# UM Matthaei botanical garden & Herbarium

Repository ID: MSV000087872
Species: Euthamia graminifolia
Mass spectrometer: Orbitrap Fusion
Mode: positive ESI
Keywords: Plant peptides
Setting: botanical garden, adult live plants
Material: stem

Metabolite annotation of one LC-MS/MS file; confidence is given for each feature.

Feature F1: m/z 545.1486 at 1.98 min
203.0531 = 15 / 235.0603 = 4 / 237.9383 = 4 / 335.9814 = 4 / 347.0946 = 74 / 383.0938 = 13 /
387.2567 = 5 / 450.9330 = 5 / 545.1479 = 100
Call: Likely formula C21H30O15 ([M+Na]+, ion C21H30NaO15+). Class: Tannins.
Peak assignments: 203.0531 C6H12NaO6+; 235.0603 C12H11O5+; 347.0946 C12H20NaO10+; 545.1479 C21H30NaO15+ precursor

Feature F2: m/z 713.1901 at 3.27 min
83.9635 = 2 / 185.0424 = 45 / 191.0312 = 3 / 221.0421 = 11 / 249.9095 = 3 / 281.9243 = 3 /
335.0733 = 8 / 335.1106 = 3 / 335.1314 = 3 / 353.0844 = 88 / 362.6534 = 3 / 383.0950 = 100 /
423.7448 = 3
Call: Likely formula C29H38O19 ([M+Na]+, ion C29H38NaO19+).
Peak assignments: 185.0424 C6H10NaO5+; 221.0421 C9H10NaO5+; 335.0733 C14H16NaO8+; 353.0844 C14H18NaO9+; 383.0950 C15H20NaO10+

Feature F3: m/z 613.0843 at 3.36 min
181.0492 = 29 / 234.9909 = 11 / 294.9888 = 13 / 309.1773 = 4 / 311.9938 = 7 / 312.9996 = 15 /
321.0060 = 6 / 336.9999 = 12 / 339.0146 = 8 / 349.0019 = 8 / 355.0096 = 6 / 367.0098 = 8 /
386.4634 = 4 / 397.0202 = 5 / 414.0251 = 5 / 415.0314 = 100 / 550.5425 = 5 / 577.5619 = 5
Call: Unknown.

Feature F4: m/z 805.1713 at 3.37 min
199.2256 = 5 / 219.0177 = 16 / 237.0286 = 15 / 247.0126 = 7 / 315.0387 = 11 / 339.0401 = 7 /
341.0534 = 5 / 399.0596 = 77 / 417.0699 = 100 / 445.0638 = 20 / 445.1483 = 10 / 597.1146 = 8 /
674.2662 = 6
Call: No confident match or formula.

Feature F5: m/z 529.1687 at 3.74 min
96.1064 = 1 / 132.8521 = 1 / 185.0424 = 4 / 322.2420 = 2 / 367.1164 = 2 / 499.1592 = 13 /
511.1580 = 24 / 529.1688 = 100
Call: Likely formula C25H30O11 ([M+Na]+, ion C25H30NaO11+).
Peak assignments: 185.0424 C6H10NaO5+; 367.1164 C19H20NaO6+; 499.1592 C24H28NaO10+ (CH2O lost); 511.1580 C25H28NaO10+ (H2O lost); 529.1688 C25H30NaO11+ precursor

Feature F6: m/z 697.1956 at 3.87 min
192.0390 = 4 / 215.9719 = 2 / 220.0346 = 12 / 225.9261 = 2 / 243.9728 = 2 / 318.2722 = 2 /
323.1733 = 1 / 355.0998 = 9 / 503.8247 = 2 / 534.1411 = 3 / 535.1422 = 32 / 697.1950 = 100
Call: Likely formula C29H38O18 ([M+Na]+, ion C29H38NaO18+). Class: Tannins.
Peak assignments: 192.0390 C8H9NaO4+•; 220.0346 C9H9NaO5+•; 355.0998 C14H20NaO9+; 535.1422 C23H28NaO13+; 697.1950 C29H38NaO18+ precursor

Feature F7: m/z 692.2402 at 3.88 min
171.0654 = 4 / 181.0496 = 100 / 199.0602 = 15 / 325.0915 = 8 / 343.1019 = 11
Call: Likely formula C29H38O18 ([M+NH4]+, ion C29H42NO18+). Class: Tannins.
Peak assignments: 181.0496 C9H9O4+; 199.0602 C9H11O5+; 325.0915 C15H17O8+; 343.1019 C15H19O9+

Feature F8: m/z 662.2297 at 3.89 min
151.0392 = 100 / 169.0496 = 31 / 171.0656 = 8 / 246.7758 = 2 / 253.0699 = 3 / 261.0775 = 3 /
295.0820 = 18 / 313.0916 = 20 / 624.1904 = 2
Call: Likely formula C28H36O17 ([M+NH4]+, ion C28H40NO17+).
Peak assignments: 151.0392 C8H7O3+; 169.0496 C8H9O4+; 171.0656 C8H11O4+; 295.0820 C14H15O7+; 313.0916 C14H17O8+

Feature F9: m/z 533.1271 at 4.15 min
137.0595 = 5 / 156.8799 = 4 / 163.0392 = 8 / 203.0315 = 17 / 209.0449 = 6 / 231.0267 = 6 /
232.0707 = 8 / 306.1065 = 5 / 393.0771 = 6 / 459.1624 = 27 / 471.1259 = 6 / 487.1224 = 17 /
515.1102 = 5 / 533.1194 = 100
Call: Unknown.

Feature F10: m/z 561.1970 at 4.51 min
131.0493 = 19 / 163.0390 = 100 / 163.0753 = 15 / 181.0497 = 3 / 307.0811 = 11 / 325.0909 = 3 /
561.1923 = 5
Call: Ion formula C28H33O12+; adduct and structure open.
Peak assignments: 131.0493 C9H7O+; 163.0390 C9H7O3+; 163.0753 C10H11O2+; 307.0811 C15H15O7+; 561.1923 C28H33O12+ precursor

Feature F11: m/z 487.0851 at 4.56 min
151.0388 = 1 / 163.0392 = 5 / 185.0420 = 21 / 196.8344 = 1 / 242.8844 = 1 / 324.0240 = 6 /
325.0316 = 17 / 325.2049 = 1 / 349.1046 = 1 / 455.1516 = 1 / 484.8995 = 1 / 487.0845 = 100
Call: Hyperoside, O=c1c(OC2OC(CO)C(O)C(O)C2O)c(-c2ccc(O)c(O)c2)oc2cc(O)cc(O)c12 or a close isomer (C21H20O12, [M+Na]+).
Peak assignments: 151.0388 C8H7O3+; 163.0392 C9H7O3+; 185.0420 C6H10NaO5+; 324.0240 C15H9NaO7+•; 325.0316 C15H10NaO7+; 487.0845 C21H20NaO12+ precursor
Chance of each structure for C21H20O12 [M+Na]+: Hyperoside, O=c1c(OC2OC(CO)C(O)C(O)C2O)c(-c2ccc(O)c(O)c2)oc2cc(O)cc(O)c12 0.30; Isoquercitroside, O=c1c(OC2OC(C(O)CO)C(O)C2O)c(-c2ccc(O)c(O)c2)oc2cc(O)cc(O)c12 0.09; O=c1c(OC2OC(CO)C(O)C(O)C2O)c(-c2cc(O)cc(O)c2)oc2cc(O)cc(O)c12 0.03; other 0.58

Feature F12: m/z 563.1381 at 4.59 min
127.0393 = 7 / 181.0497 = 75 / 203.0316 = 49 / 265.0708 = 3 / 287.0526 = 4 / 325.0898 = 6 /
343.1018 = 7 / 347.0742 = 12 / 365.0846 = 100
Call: Likely formula C24H28O14 ([M+Na]+, ion C24H28NaO14+). Class: Tannins.
Peak assignments: 127.0393 C6H7O3+; 181.0497 C9H9O4+; 203.0316 C9H8NaO4+; 325.0898 C13H18NaO8+; 347.0742 C15H16NaO8+; 365.0846 C15H18NaO9+
Chance of each structure for C24H28O14 [M+Na]+: COc1cc(C(=O)OCC2OC(Oc3c(OC)cc(C(=O)O)cc3OC)C(O)C(O)C2O)cc(OC)c1O 0.13; COc1cc(C(=O)OC2OC(CO)C(O)C(O)C2OC(=O)c2cc(OC)c(O)c(OC)c2)cc(OC)c1O (in silico) 0.12; COc1cc(C(=O)OCC2OC(OC(=O)c3cc(OC)c(O)c(OC)c3)C(O)C(O)C2O)cc(OC)c1O 0.04; other 0.71

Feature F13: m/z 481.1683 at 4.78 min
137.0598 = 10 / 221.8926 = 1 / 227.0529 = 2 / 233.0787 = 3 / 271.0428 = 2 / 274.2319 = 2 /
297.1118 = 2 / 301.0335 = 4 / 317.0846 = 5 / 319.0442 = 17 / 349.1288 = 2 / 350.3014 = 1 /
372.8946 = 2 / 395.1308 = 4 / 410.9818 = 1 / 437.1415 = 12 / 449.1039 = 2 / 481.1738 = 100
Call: No confident match or formula.

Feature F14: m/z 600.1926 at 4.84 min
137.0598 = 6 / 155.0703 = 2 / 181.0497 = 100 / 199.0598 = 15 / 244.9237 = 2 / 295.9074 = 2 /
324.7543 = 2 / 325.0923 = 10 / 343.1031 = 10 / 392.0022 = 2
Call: Likely formula C26H30O15 ([M+NH4]+, ion C26H34NO15+). Class: Tannins.
Peak assignments: 137.0598 C8H9O2+; 181.0497 C9H9O4+; 199.0598 C9H11O5+; 325.0923 C15H17O8+; 343.1031 C15H19O9+

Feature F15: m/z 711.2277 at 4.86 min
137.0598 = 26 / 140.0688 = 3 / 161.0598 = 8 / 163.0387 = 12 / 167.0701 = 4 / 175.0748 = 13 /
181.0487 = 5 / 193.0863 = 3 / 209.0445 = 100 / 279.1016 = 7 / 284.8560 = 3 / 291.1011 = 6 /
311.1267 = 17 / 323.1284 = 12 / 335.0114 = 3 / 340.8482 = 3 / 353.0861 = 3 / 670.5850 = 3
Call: No confident match or formula.

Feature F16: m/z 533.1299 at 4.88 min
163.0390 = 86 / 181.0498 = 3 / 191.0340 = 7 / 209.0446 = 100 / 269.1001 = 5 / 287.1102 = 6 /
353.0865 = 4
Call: Likely formula C25H24O13 ([M+H]+, ion C25H25O13+).
Peak assignments: 163.0390 C9H7O3+; 191.0340 C10H7O4+; 209.0446 C10H9O5+; 353.0865 C16H17O9+

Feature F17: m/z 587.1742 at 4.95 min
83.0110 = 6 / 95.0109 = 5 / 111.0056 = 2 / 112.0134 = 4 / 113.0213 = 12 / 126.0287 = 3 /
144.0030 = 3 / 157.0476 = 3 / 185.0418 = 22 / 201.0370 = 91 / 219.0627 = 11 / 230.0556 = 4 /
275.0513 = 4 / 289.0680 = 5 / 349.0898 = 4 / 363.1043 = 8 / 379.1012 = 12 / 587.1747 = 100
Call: Likely formula C27H32O13 ([M+Na]+, ion C27H32NaO13+).
Peak assignments: 83.0110 C2H4NaO2+; 95.0109 C3H4NaO2+; 113.0213 C3H6NaO3+; 185.0418 C6H10NaO5+; 201.0370 C6H10NaO6+; 219.0627 C10H12NaO4+; 289.0680 C13H14NaO6+; 349.0898 C15H18NaO8+; 379.1012 C16H20NaO9+; 587.1747 C27H32NaO13+ precursor

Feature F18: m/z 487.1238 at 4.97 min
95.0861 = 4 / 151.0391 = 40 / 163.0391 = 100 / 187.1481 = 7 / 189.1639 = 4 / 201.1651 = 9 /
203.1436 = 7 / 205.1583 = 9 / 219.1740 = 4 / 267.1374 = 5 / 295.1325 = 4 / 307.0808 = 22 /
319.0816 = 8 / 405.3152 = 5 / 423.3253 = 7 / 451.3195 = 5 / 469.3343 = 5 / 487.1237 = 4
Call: Ion formula C24H23O11+; adduct and structure open. Class: Organooxygen compounds.
Peak assignments: 151.0391 C8H7O3+; 163.0391 C9H7O3+; 295.1325 C19H19O3+; 307.0808 C15H15O7+; 319.0816 C16H15O7+; 487.1237 C24H23O11+ precursor

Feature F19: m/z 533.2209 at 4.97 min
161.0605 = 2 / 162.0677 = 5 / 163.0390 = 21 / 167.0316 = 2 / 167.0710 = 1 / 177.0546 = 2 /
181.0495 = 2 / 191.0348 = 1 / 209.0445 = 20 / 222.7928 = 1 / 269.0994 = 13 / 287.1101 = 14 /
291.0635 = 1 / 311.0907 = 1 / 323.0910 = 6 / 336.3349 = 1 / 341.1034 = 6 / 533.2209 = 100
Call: Likely formula C22H38O13 ([M+Na]+, ion C22H38NaO13+).
Peak assignments: 161.0605 C10H9O2+; 162.0677 C10H10O2+•; 163.0390 C9H7O3+; 167.0316 C6H8NaO4+; 167.0710 C9H11O3+; 177.0546 C10H9O3+; 181.0495 C9H9O4+; 191.0348 C10H7O4+; 209.0445 C10H9O5+; 269.0994 C11H18NaO6+; 287.1101 C11H20NaO7+; 533.2209 C22H38NaO13+ precursor

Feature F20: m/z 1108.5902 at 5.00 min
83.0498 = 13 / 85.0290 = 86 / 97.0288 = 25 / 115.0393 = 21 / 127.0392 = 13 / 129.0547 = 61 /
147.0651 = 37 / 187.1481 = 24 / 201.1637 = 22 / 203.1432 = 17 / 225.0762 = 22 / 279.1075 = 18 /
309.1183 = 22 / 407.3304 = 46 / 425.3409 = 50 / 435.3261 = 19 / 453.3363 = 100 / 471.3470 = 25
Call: Likely formula C53H86O23 ([M+NH4]+, ion C53H90NO23+).
Peak assignments: 83.0498 C5H7O+; 85.0290 C4H5O2+; 97.0288 C5H5O2+; 115.0393 C5H7O3+; 127.0392 C6H7O3+; 129.0547 C6H9O3+; 147.0651 C6H11O4+; 187.1481 C14H19+; 201.1637 C15H21+; 203.1432 C14H19O+; 225.0762 C11H13O5+; 279.1075 C11H19O8+; 309.1183 C12H21O9+; 407.3304 C29H43O+; 425.3409 C29H45O2+; 435.3261 C30H43O2+; 453.3363 C30H45O3+; 471.3470 C30H47O4+
Chance of each structure for C53H86O23 [M+NH4]+: CC1OC(OC2C(OC(=O)C34CCC(C)(C)CC3C3=CCC5C6(C)CC(O)C(OC7OC(CO)C(O)C(O)C7O)C(C)(CO)C6CCC5(C)C3(C)CC4)OC(CO)C(O)C2O)C(O)C(O)C1OC1OCC(O)C(O)C1O 0.12; other 0.88

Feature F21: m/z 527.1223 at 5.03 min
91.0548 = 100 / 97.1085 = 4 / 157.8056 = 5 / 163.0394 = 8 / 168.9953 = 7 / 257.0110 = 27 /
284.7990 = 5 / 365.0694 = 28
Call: The ion is best explained as C23H27O12S+.
Peak assignments: 91.0548 C7H7+; 163.0394 C9H7O3+; 168.9953 C7H5O3S+; 257.0110 C10H9O6S+; 365.0694 C17H17O7S+

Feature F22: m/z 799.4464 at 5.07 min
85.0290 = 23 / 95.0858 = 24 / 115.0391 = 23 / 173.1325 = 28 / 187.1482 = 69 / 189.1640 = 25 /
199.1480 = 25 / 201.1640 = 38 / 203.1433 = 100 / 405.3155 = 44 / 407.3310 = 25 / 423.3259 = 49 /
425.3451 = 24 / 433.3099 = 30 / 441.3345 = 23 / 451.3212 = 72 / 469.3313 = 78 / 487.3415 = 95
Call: Likely formula C41H66O15 ([M+H]+, ion C41H67O15+).
Peak assignments: 85.0290 C4H5O2+; 95.0858 C7H11+; 115.0391 C5H7O3+; 173.1325 C13H17+; 187.1482 C14H19+; 189.1640 C14H21+; 199.1480 C15H19+; 201.1640 C15H21+; 203.1433 C14H19O+; 405.3155 C29H41O+; 407.3310 C29H43O+; 423.3259 C29H43O2+; 433.3099 C30H41O2+; 451.3212 C30H43O3+; 469.3313 C30H45O4+; 487.3415 C30H47O5+

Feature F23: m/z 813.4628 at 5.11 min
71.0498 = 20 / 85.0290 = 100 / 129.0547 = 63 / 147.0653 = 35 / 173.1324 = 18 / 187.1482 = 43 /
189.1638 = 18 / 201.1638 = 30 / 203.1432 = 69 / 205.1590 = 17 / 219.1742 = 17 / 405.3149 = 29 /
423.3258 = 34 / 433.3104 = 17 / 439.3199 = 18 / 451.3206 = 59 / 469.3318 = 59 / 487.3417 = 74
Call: Likely formula C42H68O15 ([M+H]+, ion C42H69O15+).
Peak assignments: 71.0498 C4H7O+; 85.0290 C4H5O2+; 129.0547 C6H9O3+; 147.0653 C6H11O4+; 173.1324 C13H17+; 187.1482 C14H19+; 189.1638 C14H21+; 201.1638 C15H21+; 203.1432 C14H19O+; 205.1590 C14H21O+; 219.1742 C15H23O+; 405.3149 C29H41O+; 423.3258 C29H43O2+; 433.3104 C30H41O2+; 451.3206 C30H43O3+; 469.3318 C30H45O4+; 487.3417 C30H47O5+

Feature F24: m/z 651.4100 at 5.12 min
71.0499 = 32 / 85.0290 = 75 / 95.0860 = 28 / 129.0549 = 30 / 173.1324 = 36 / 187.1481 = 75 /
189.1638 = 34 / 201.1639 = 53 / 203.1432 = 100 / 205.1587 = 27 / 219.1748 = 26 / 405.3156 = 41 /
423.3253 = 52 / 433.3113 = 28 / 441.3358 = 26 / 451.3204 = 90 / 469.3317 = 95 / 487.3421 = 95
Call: Likely formula C36H58O10 ([M+H]+, ion C36H59O10+).
Peak assignments: 71.0499 C4H7O+; 85.0290 C4H5O2+; 95.0860 C7H11+; 129.0549 C6H9O3+; 173.1324 C13H17+; 187.1481 C14H19+; 189.1638 C14H21+; 201.1639 C15H21+; 203.1432 C14H19O+; 205.1587 C14H21O+; 219.1748 C15H23O+; 423.3253 C29H43O2+; 441.3358 C29H45O3+; 469.3317 C30H45O4+; 487.3421 C30H47O5+
Chance of each structure for C36H58O10 [M+H]+: CC1OC(OC(=O)C23CCC(C)(C)C(O)C2C2=CCC4C5(C)CC(O)C(O)C(C)(CO)C5CCC4(C)C2(C)CC3)C(O)C(O)C1O (in silico) 0.09; CC1OC(OC2C(O)CC3(C)C(CCC4(C)C3CC=C3C5CC(C)(C)CCC5(C(=O)O)C(O)CC34C)C2(C)CO)C(O)C(O)C1O 0.04; other 0.87

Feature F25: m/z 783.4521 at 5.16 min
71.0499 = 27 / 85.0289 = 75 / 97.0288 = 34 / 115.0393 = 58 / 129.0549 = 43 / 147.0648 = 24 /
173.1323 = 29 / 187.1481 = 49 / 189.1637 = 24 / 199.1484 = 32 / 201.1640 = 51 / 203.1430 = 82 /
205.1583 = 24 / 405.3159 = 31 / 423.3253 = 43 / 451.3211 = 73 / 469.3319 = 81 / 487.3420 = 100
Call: Likely formula C41H66O14 ([M+H]+, ion C41H67O14+). Class: Prenol lipids.
Peak assignments: 71.0499 C4H7O+; 85.0289 C4H5O2+; 97.0288 C5H5O2+; 115.0393 C5H7O3+; 129.0549 C6H9O3+; 147.0648 C6H11O4+; 173.1323 C13H17+; 187.1481 C14H19+; 189.1637 C14H21+; 199.1484 C15H19+; 201.1640 C15H21+; 203.1430 C14H19O+; 205.1583 C14H21O+; 405.3159 C29H41O+; 423.3253 C29H43O2+; 451.3211 C30H43O3+; 469.3319 C30H45O4+; 487.3420 C30H47O5+

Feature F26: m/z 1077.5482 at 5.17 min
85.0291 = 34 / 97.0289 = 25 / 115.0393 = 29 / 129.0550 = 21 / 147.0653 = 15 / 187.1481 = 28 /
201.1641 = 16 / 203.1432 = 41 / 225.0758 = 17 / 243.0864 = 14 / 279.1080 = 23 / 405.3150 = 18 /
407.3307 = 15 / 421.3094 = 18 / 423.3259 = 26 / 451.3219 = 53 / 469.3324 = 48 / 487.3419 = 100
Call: Likely formula C52H84O23 ([M+H]+, ion C52H85O23+). Class: Prenol lipids.
Peak assignments: 85.0291 C4H5O2+; 97.0289 C5H5O2+; 115.0393 C5H7O3+; 129.0550 C6H9O3+; 147.0653 C6H11O4+; 187.1481 C14H19+; 201.1641 C15H21+; 203.1432 C14H19O+; 225.0758 C11H13O5+; 243.0864 C11H15O6+; 279.1080 C11H19O8+; 405.3150 C29H41O+; 407.3307 C29H43O+; 423.3259 C29H43O2+; 451.3219 C30H43O3+; 469.3324 C30H45O4+; 487.3419 C30H47O5+

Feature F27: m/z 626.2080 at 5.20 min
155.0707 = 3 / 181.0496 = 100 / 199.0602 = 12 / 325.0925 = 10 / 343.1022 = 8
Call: Ion formula C28H36NO15+; adduct and structure open.
Peak assignments: 181.0496 C9H9O4+; 199.0602 C9H11O5+; 325.0925 C15H17O8+; 343.1022 C15H19O9+

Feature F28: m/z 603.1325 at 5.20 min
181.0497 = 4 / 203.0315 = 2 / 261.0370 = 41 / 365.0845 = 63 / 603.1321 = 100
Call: Likely formula C26H28O15 ([M+Na]+, ion C26H28NaO15+). Class: Tannins.
Peak assignments: 181.0497 C9H9O4+; 261.0370 C11H10NaO6+; 365.0845 C15H18NaO9+; 603.1321 C26H28NaO15+ precursor

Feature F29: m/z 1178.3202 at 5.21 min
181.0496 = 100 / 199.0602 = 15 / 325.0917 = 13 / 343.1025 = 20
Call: Likely formula C26H28O15 ([2M+NH4]+, ion C52H60NO30+). Class: Tannins. Another ion of the same compound would help confirm this.
Peak assignments: 181.0496 C9H9O4+; 199.0602 C9H11O5+; 325.0917 C15H17O8+; 343.1025 C15H19O9+
